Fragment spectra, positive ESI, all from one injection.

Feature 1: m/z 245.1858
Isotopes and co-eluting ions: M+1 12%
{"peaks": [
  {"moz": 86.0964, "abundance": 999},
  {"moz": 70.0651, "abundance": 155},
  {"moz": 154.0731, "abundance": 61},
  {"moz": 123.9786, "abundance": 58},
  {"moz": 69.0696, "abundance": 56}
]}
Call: Likely formula C12H24N2O3 ([M+H]+, ion C12H25N2O3+). Class: Carboxylic acids and derivatives. It comes off at 14.4 min. CE 50.
Annotated peaks: 69.0696 = C5H9+; 70.0651 = C4H8N+; 86.0964 = C5H12N+

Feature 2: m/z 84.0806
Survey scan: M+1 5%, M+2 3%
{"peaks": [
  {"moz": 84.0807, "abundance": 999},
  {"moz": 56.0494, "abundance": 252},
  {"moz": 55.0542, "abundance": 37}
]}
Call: Ion formula C5H10N+; adduct and structure open. It comes off at 14.4 min. CE 50.
Annotated peaks: 55.0542 = C4H7+ loss of CH3N; 56.0494 = C3H6N+ loss of C2H4; 84.0807 = C5H10N+ precursor

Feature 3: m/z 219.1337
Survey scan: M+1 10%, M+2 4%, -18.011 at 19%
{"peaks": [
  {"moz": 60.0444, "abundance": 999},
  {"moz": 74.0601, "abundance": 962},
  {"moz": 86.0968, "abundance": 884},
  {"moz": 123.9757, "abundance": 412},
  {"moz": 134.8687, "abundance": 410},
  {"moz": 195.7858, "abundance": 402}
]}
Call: Ion formula C9H19N2O4+; adduct and structure open. Class: Carboxylic acids and derivatives. It comes off at 14.5 min. CE 50.
Annotated peaks: 60.0444 = C2H6NO+; 74.0601 = C3H8NO+; 86.0968 = C5H12N+

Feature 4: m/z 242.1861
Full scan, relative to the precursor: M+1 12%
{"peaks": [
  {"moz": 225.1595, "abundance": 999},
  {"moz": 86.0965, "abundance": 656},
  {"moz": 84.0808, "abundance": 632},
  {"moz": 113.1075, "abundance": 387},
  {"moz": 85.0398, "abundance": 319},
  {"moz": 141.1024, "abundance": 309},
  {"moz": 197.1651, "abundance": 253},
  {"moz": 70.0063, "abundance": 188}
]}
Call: Likely formula C12H23N3O2 ([M+H]+, ion C12H24N3O2+). It comes off at 14.5 min. CE 50.
Annotated peaks: 84.0808 = C5H10N+; 85.0398 = C3H5N2O+; 86.0965 = C5H12N+; 113.1075 = C6H13N2+; 141.1024 = C7H13N2O+; 197.1651 = C11H21N2O+ loss of CH3NO; 225.1595 = C12H21N2O2+ loss of NH3
Possible structures for C12H23N3O2 [M+H]+ (probability): 3-(4-aminobutyl)-6-(2-methylpropyl)piperazine-2,5-dione, CC(C)CC1NC(=O)C(CCCCN)NC1=O (34%); 3-(4-aminobutyl)-6-[(2S)-butan-2-yl]piperazine-2,5-dione, CCC(C)C1NC(=O)C(CCCCN)NC1=O (in silico) (12%); other (54%)

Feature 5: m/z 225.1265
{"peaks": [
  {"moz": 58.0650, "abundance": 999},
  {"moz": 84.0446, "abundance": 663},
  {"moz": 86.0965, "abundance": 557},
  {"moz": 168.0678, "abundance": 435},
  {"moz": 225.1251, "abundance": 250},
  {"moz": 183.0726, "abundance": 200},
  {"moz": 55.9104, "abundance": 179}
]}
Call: Ion formula C8H21N2O3S+; adduct and structure open. Class: Organic sulfonic acids and derivatives. It comes off at 14.5 min. CE 50.
Annotated peaks: 58.0650 = C3H8N+; 84.0446 = C4H6NO+; 86.0965 = C5H12N+; 225.1251 = C8H21N2O3S+ precursor
Possible structures for C8H21N2O3S [M]+ (probability): 3-aminopropyl-dimethyl-(3-sulfopropyl)azanium, C[N+](C)(CCCN)CCCS(=O)(=O)O (30%); other (70%)

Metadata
Sample origin: Escherichia coli
MS platform: Thermo Orbitrap Exploris 240
Sample metadata: time: 4 h; material: culture supernatant; strain: clinical isolate; dose: 4x MIC
Study: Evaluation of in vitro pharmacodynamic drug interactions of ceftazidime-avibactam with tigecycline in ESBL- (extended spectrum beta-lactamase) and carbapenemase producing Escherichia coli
